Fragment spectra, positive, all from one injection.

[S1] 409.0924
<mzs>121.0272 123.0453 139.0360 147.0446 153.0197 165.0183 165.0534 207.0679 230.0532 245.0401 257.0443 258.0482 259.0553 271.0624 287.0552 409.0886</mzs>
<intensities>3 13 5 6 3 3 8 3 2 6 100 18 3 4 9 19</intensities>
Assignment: Ion C22H17O8+, likely [M+H]+ of C22H16O8; structure open. Class: Flavonoids. Elutes at 4.2 min.
Ranked candidates for C22H17O8 [M]+: Oc1cc(O)c2cc3c4c(c(O)cc3[o+]c2c1)CC(O)C(c1ccc(O)c(O)c1)O4: 14%; something else: 86%
Fragment ions: 147.0446 C9H7O2+; 165.0534 C9H9O3+; 257.0443 C14H9O5+; 287.0552 C15H11O6+; 409.0886 C22H17O8+ (precursor)

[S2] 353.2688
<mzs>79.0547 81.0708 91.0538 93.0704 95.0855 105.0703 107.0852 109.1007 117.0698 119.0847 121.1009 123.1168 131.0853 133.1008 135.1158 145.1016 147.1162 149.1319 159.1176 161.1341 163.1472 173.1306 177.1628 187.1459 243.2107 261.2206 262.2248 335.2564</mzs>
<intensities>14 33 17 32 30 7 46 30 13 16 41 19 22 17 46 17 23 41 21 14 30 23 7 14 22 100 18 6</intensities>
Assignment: Ion formula C21H37O4+; adduct and structure open. Class: Fatty Acyls. Elutes at 6.4 min.
Fragment ions: 79.0547 C6H7+; 81.0708 C6H9+; 91.0538 C7H7+; 93.0704 C7H9+; 95.0855 C7H11+; 105.0703 C8H9+; 107.0852 C8H11+; 109.1007 C8H13+; 117.0698 C9H9+; 119.0847 C9H11+; 121.1009 C9H13+; 123.1168 C9H15+; 131.0853 C10H11+; 133.1008 C10H13+; 135.1158 C10H15+; 145.1016 C11H13+; 147.1162 C11H15+; 149.1319 C11H17+; 163.1472 C12H19+; 177.1628 C13H21+; 243.2107 C18H27+; 261.2206 C18H29O+ (loss of C3H8O3); 335.2564 C21H35O3+ (loss of H2O)

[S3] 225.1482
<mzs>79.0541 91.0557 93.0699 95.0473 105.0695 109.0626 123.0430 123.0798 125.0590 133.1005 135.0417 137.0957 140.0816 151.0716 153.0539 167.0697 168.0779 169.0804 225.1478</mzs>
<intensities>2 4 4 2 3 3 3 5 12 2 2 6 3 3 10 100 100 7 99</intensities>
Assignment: Ion C13H21O3+, likely [M+H]+ of C13H20O3; structure open. Class: Pyrans. Elutes at 6.2 min.
Ranked candidates for C13H20O3 [M+H]+: CCCCC(C)c1cc(OC)c(C)c(=O)o1 (in silico): 7%; 6-butan-2-yl-4-hydroxy-3-(2-methylpropyl)pyran-2-one, CCC(C)c1cc(O)c(CC(C)C)c(=O)o1: 6%; CCCCC(C)c1oc(=O)c(C)c(O)c1C (in silico): 4%; something else: 83%
Fragment ions: 123.0798 C8H11O+; 125.0590 C7H9O2+; 137.0957 C9H13O+ (loss of C4H8O2); 153.0539 C8H9O3+ (loss of C5H12); 167.0697 C9H11O3+ (loss of C4H10); 168.0779 C9H12O3+•; 225.1478 C13H21O3+ (precursor)

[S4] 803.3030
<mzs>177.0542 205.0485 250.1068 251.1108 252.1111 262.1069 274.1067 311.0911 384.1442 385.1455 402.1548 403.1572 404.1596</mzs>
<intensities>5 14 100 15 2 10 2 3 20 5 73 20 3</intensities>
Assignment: Ion formula C42H47N2O14+; adduct and structure open. Class: Flavonoids. Elutes at 3.6 min.
Fragment ions: 177.0542 C10H9O3+; 205.0485 C11H9O4+; 250.1068 C13H16NO4+; 262.1069 C14H16NO4+; 384.1442 C21H22NO6+; 402.1548 C21H24NO7+

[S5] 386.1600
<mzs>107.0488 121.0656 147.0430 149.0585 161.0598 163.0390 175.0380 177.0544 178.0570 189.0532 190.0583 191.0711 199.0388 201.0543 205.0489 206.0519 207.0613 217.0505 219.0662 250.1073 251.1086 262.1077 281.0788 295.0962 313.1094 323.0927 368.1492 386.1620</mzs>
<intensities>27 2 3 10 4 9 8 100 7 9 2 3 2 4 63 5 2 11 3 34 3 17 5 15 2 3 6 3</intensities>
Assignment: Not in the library, but it fragments like Puerins I-IV (CCN1C(=O)CCC1c1c(O)cc(O)c2c1OC(c1ccc(O)c(O)c1)C(O)C2) offset by -15.9949 = -O. Likely C21H23NO6, observed as [M+H]+. Most simply one oxygen fewer (a deoxy form), position undetermined. The scaffold is a hypothesis. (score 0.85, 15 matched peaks). Elutes at 3.9 min.
Fragment ions: 107.0488 C7H7O+; 147.0430 C9H7O2+; 161.0598 C10H9O2+; 163.0390 C9H7O3+; 175.0380 C10H7O3+; 177.0544 C10H9O3+; 189.0532 C11H9O3+; 205.0489 C11H9O4+; 250.1073 C13H16NO4+; 262.1077 C14H16NO4+; 295.0962 C18H15O4+ (loss of C3H9NO2); 368.1492 C21H22NO5+ (loss of H2O); 386.1620 C21H24NO6+ (precursor)

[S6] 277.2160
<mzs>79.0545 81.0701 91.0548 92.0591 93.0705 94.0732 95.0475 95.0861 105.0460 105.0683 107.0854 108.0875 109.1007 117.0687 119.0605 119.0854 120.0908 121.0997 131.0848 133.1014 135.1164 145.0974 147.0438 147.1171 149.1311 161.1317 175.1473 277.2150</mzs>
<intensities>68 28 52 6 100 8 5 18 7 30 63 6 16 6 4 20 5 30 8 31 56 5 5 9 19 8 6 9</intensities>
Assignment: Ion formula C18H29O2+; adduct and structure open. Possibly formed in the source. Elutes at 6.7 min.
Fragment ions: 79.0545 C6H7+; 81.0701 C6H9+; 91.0548 C7H7+; 93.0705 C7H9+; 95.0861 C7H11+; 107.0854 C8H11+; 109.1007 C8H13+; 117.0687 C9H9+; 119.0854 C9H11+; 121.0997 C9H13+; 131.0848 C10H11+; 133.1014 C10H13+; 135.1164 C10H15+; 147.1171 C11H15+; 149.1311 C11H17+; 161.1317 C12H17+; 175.1473 C13H19+; 277.2150 C18H29O2+ (precursor)

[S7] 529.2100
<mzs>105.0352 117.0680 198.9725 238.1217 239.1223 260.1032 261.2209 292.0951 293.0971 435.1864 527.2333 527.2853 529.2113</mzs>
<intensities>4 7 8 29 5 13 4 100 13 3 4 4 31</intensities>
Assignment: [M+Na]+ of C32H30N2O4: Asperphenamate, O=C(NC(COC(=O)C(Cc1ccccc1)NC(=O)c1ccccc1)Cc1ccccc1)c1ccccc1. Class: Carboxylic acids and derivatives. Elutes at 6.9 min.
Ranked candidates for C32H30N2O4 [M+Na]+: Asperphenamate, O=C(NC(COC(=O)C(Cc1ccccc1)NC(=O)c1ccccc1)Cc1ccccc1)c1ccccc1: 96%; something else: 4%
Fragment ions: 238.1217 C16H16NO+; 260.1032 C16H15NNaO+; 529.2113 C32H30N2NaO4+ (precursor)

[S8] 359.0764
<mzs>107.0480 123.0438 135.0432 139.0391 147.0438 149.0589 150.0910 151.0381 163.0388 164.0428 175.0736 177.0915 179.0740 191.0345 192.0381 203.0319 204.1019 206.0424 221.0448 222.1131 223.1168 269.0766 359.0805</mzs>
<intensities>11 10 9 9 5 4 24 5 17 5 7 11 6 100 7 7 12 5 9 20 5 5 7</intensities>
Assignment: Ion formula C18H15O8+; adduct and structure open. Elutes at 3.5 min.
Fragment ions: 107.0480 C7H7O+; 123.0438 C7H7O2+; 135.0432 C8H7O2+; 139.0391 C7H7O3+; 147.0438 C9H7O2+; 149.0589 C9H9O2+; 151.0381 C8H7O3+; 163.0388 C9H7O3+; 175.0736 C11H11O2+; 191.0345 C10H7O4+; 203.0319 C11H7O4+; 221.0448 C11H9O5+

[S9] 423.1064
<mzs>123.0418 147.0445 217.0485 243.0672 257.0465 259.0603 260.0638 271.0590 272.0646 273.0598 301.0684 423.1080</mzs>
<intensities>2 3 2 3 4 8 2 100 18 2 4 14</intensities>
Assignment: Ion C23H19O8+, likely [M+H]+ of C23H18O8; structure open. Elutes at 4.1 min.
Fragment ions: 259.0603 C14H11O5+; 271.0590 C15H11O5+; 423.1080 C23H19O8+ (precursor)

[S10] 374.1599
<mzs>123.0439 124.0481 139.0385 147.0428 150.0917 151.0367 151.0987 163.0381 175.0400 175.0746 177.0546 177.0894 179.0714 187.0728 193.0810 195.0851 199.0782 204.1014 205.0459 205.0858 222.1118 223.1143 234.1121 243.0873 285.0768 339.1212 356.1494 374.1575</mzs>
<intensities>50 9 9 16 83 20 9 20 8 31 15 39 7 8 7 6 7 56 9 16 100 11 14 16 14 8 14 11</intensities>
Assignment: Ion C20H24NO6+, likely [M+H]+ of C20H23NO6; structure open. Class: Flavonoids. Elutes at 3.3 min.
Ranked candidates for C20H23NO6 [M+H]+: Oc1ccc(C2Oc3cc(O)c(C4CCCCN4)c(O)c3CC2O)cc1O (in silico): 8%; Oc1ccc(C2Oc3c(c(O)cc(O)c3C3CCCCN3)CC2O)cc1O (in silico): 4%; something else: 88%
Fragment ions: 123.0439 C7H7O2+; 139.0385 C7H7O3+; 147.0428 C9H7O2+; 150.0917 C9H12NO+; 163.0381 C9H7O3+; 175.0746 C11H11O2+; 177.0546 C10H9O3+; 177.0894 C11H13O2+; 195.0851 C7H15O6+; 204.1014 C12H14NO2+; 205.0858 C12H13O3+; 222.1118 C12H16NO3+; 234.1121 C13H16NO3+; 243.0873 C11H15O6+; 285.0768 C16H13O5+ (loss of C4H11NO); 339.1212 C20H19O5+ (loss of H2O + NH3); 356.1494 C20H22NO5+ (loss of H2O); 374.1575 C20H24NO6+ (precursor)

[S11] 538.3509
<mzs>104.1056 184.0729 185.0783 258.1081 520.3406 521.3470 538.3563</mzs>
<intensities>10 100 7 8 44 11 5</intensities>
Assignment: Ion C26H53NO8P+, likely [M+H]+ of C26H52NO8P; structure open. Class: Glycerophospholipids. Elutes at 6.0 min.
Fragment ions: 104.1056 C5H14NO+; 184.0729 C5H15NO4P+; 258.1081 C8H21NO6P+; 520.3406 C26H51NO7P+ (loss of H2O)

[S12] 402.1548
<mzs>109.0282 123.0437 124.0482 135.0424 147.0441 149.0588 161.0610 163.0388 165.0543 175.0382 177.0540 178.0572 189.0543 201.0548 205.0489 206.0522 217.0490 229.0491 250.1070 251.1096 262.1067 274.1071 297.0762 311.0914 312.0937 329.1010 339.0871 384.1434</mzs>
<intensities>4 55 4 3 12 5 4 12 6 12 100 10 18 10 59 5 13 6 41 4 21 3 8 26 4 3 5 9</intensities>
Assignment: [M+H]+ of C21H23NO7. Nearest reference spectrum Puerins I-IV, CCN1C(=O)CCC1c1c(O)cc(O)c2c1OC(c1ccc(O)c(O)c1)C(O)C2; the fit is partial, so an isomer is as likely. Belongs to Flavonoids. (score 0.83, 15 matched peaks). Elutes at 3.7 min.
Fragment ions: 123.0437 C7H7O2+; 163.0388 C9H7O3+; 175.0382 C10H7O3+; 177.0540 C10H9O3+; 189.0543 C11H9O3+; 205.0489 C11H9O4+; 250.1070 C13H16NO4+; 262.1067 C14H16NO4+; 274.1071 C15H16NO4+; 311.0914 C18H15O5+ (loss of C3H9NO2); 384.1434 C21H22NO6+ (loss of H2O)

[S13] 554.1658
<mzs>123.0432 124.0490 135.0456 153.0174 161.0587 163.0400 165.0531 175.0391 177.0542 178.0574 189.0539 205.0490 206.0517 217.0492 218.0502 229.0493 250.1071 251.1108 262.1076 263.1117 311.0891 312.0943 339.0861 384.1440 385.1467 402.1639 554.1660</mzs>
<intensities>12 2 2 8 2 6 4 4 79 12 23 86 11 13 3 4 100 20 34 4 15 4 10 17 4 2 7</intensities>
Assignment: [M+H]+ of C28H27NO11. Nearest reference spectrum Purines I-IV gallate, CCN1C(=O)CCC1c1c(O)cc(O)c2c1OC(c1ccc(O)c(O)c1)C(OC(=O)c1cc(O)c(O)c(O)c1)C2; the fit is partial, so an isomer is as likely. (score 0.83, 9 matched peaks). Elutes at 4.1 min.
Fragment ions: 123.0432 C7H7O2+; 153.0174 C7H5O4+; 177.0542 C10H9O3+; 189.0539 C11H9O3+; 205.0490 C11H9O4+; 250.1071 C13H16NO4+; 262.1076 C14H16NO4+; 384.1440 C21H22NO6+; 554.1660 C28H28NO11+ (precursor)

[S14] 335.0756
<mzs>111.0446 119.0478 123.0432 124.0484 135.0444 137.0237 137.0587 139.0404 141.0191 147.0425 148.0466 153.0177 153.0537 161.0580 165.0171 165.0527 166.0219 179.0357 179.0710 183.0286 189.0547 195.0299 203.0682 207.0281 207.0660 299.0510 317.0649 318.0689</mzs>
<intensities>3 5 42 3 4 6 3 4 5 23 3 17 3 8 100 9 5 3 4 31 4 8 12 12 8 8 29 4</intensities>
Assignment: Ion C16H15O8+, likely [M+H]+ of C16H14O8; structure open. Class: Flavonoids. Elutes at 3.5 min.
Ranked candidates for C16H14O8 [M+H]+: O=C(O)c1c(O)cc(O)c2c1OC(c1ccc(O)c(O)c1)C(O)C2 (in silico): 8%; O=C(O)c1c(O)cc2c(c1O)CC(O)C(c1ccc(O)c(O)c1)O2 (in silico): 3%; something else: 89%
Fragment ions: 119.0478 C8H7O+; 123.0432 C7H7O2+; 135.0444 C8H7O2+; 137.0237 C7H5O3+; 147.0425 C9H7O2+; 153.0177 C7H5O4+; 165.0171 C8H5O4+; 183.0286 C8H7O5+; 203.0682 C12H11O3+; 207.0281 C10H7O5+; 207.0660 C11H11O4+; 317.0649 C16H13O7+ (loss of H2O)

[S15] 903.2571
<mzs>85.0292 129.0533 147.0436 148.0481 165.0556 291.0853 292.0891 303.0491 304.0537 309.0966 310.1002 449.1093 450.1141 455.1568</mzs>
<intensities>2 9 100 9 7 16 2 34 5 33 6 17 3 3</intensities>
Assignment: Ion formula C42H47O22+; adduct and structure open. Class: Flavonoids. Elutes at 4.4 min.
Fragment ions: 129.0533 C6H9O3+; 147.0436 C9H7O2+; 291.0853 C15H15O6+; 303.0491 C15H11O7+; 309.0966 C15H17O7+

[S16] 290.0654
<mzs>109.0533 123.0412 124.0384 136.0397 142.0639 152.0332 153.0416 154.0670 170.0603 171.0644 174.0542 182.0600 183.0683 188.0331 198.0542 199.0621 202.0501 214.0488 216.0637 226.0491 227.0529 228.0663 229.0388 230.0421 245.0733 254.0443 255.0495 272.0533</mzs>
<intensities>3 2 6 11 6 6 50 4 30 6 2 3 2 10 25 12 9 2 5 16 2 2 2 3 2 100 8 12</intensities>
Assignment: Ion C14H12NO6+, likely [M+H]+ of C14H11NO6; structure open. Class: Benzene and substituted derivatives. Elutes at 3.6 min.
Ranked candidates for C14H11NO6 [M+H]+: 5-(3-carboxy-4-hydroxyanilino)-2-hydroxybenzoic acid, O=C(O)c1cc(Nc2ccc(O)c(C(=O)O)c2)ccc1O: 18%; something else: 82%
Fragment ions: 124.0384 C6H6NO2+; 136.0397 C7H6NO2+; 142.0639 C10H8N+; 152.0332 C7H6NO3+; 153.0416 C7H7NO3+•; 170.0603 C11H8NO+; 188.0331 C10H6NO3+; 198.0542 C12H8NO2+ (loss of C2H4O4); 199.0621 C12H9NO2+•; 202.0501 C11H8NO3+ (loss of C3H4O3); 216.0637 C12H10NO3+ (loss of C2H2O3); 226.0491 C13H8NO3+ (loss of CH2O2 + H2O); 254.0443 C14H8NO4+ (loss of 2 H2O); 272.0533 C14H10NO5+ (loss of H2O)

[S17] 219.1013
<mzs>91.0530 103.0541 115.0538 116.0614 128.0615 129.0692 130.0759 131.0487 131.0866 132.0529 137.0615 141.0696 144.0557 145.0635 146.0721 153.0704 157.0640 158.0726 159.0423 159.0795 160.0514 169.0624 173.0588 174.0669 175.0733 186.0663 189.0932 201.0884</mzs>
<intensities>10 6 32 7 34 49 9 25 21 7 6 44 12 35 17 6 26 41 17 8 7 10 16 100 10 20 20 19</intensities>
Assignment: Ion formula C13H15O3+; adduct and structure open. Elutes at 3.9 min.
Fragment ions: 91.0530 C7H7+; 103.0541 C8H7+; 115.0538 C9H7+; 128.0615 C10H8+•; 129.0692 C10H9+ (loss of C3H6O3); 131.0487 C9H7O+ (loss of C4H8O2); 141.0696 C11H9+ (loss of C2H6O3); 144.0557 C10H8O+•; 145.0635 C10H9O+ (loss of C3H6O2); 146.0721 C10H10O+•; 153.0704 C12H9+ (loss of CH6O3); 157.0640 C11H9O+ (loss of C2H6O2); 158.0726 C11H10O+•; 159.0795 C11H11O+ (loss of C2H4O2); 173.0588 C11H9O2+ (loss of C2H6O); 174.0669 C11H10O2+•; 186.0663 C12H10O2+•

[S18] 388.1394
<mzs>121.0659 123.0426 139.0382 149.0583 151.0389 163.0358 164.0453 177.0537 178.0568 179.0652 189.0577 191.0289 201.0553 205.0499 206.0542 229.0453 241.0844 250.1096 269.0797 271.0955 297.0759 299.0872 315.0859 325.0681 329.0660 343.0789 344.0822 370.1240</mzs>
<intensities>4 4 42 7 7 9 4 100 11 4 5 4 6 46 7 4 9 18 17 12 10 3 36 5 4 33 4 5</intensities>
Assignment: Ion formula C20H22NO7+; adduct and structure open. Elutes at 4.0 min.
Fragment ions: 139.0382 C7H7O3+; 149.0583 C9H9O2+; 151.0389 C8H7O3+; 177.0537 C10H9O3+; 201.0553 C12H9O3+; 205.0499 C11H9O4+; 241.0844 C15H13O3+; 269.0797 C16H13O4+; 271.0955 C16H15O4+; 297.0759 C17H13O5+ (loss of C3H9NO2); 315.0859 C17H15O6+ (loss of C3H7NO); 325.0681 C18H13O6+ (loss of C2H9NO); 343.0789 C18H15O7+ (loss of C2H7N)

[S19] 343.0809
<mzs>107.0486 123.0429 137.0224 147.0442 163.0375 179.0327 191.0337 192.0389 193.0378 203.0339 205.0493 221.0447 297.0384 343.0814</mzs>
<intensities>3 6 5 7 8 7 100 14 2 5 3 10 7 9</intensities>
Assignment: Ion C18H15O7+, likely [M+H]+ of C18H14O7; structure open. Class: Flavonoids. Elutes at 4.1 min.
Ranked candidates for C18H14O7 [M+H]+: O=c1ccc2c(O)cc3c(c2o1)CC(O)C(c1ccc(O)c(O)c1)O3: 14%; Phyllocoumarin, O=c1ccc2c3c(c(O)cc2o1)CC(O)C(c1ccc(O)c(O)c1)O3: 10%; something else: 76%
Fragment ions: 123.0429 C7H7O2+; 137.0224 C7H5O3+; 147.0442 C9H7O2+; 163.0375 C9H7O3+; 179.0327 C9H7O4+; 191.0337 C10H7O4+; 203.0339 C11H7O4+; 221.0447 C11H9O5+; 297.0384 C16H9O6+ (loss of C2H6O); 343.0814 C18H15O7+ (precursor)

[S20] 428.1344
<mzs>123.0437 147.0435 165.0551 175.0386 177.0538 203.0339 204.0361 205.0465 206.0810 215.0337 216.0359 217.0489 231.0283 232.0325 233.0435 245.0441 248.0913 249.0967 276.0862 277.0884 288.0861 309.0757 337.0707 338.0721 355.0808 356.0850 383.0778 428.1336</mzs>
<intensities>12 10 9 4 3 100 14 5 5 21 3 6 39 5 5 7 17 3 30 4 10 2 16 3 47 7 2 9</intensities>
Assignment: Ion C22H22NO8+, likely [M+H]+ of C22H21NO8; structure open. Elutes at 4.3 min.
Fragment ions: 123.0437 C7H7O2+; 147.0435 C9H7O2+; 165.0551 C9H9O3+; 175.0386 C10H7O3+; 203.0339 C11H7O4+; 206.0810 C11H12NO3+; 215.0337 C12H7O4+; 217.0489 C12H9O4+; 231.0283 C12H7O5+; 233.0435 C12H9O5+; 245.0441 C13H9O5+; 248.0913 C13H14NO4+; 276.0862 C14H14NO5+; 288.0861 C15H14NO5+; 337.0707 C19H13O6+ (loss of C3H9NO2); 355.0808 C19H15O7+ (loss of C3H7NO); 428.1336 C22H22NO8+ (precursor)

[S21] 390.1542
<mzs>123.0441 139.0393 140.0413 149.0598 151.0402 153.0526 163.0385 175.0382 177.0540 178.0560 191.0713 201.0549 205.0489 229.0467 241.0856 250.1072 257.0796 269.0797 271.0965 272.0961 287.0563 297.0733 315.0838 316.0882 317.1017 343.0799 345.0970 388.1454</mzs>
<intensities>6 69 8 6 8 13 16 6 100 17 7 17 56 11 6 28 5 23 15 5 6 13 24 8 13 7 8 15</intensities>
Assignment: Ion formula C20H24NO7+; adduct and structure open. Elutes at 4.0 min.
Fragment ions: 123.0441 C7H7O2+; 139.0393 C7H7O3+; 149.0598 C9H9O2+; 163.0385 C9H7O3+; 175.0382 C10H7O3+; 177.0540 C10H9O3+; 201.0549 C12H9O3+; 205.0489 C11H9O4+; 241.0856 C15H13O3+; 250.1072 C13H16NO4+; 257.0796 C15H13O4+; 269.0797 C16H13O4+; 271.0965 C16H15O4+; 297.0733 C17H13O5+ (loss of C3H11NO2); 315.0838 C17H15O6+ (loss of C3H9NO); 317.1017 C17H17O6+ (loss of C3H7NO); 345.0970 C18H17O7+ (loss of C2H7N)

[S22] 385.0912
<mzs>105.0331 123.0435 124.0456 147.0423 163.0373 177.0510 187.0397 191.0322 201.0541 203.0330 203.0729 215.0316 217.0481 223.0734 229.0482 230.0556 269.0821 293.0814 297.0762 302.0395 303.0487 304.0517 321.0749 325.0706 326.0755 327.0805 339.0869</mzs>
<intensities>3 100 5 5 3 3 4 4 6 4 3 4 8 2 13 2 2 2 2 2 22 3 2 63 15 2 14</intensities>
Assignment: Ion formula C20H17O8+; adduct and structure open. Elutes at 4.3 min.
Fragment ions: 123.0435 C7H7O2+; 191.0322 C10H7O4+; 201.0541 C12H9O3+; 203.0330 C11H7O4+; 217.0481 C12H9O4+; 229.0482 C13H9O4+; 303.0487 C15H11O7+ (loss of C5H6O); 325.0706 C18H13O6+ (loss of C2H4O2); 339.0869 C19H15O6+ (loss of CH2O2)

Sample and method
Source given for the study: food metagenome
MS platform: maXis
Sample: method: C18 reversed-phase UHPLC, maXis Impact, positive mode; material: Pu'er tea; extract: ethanol
Title: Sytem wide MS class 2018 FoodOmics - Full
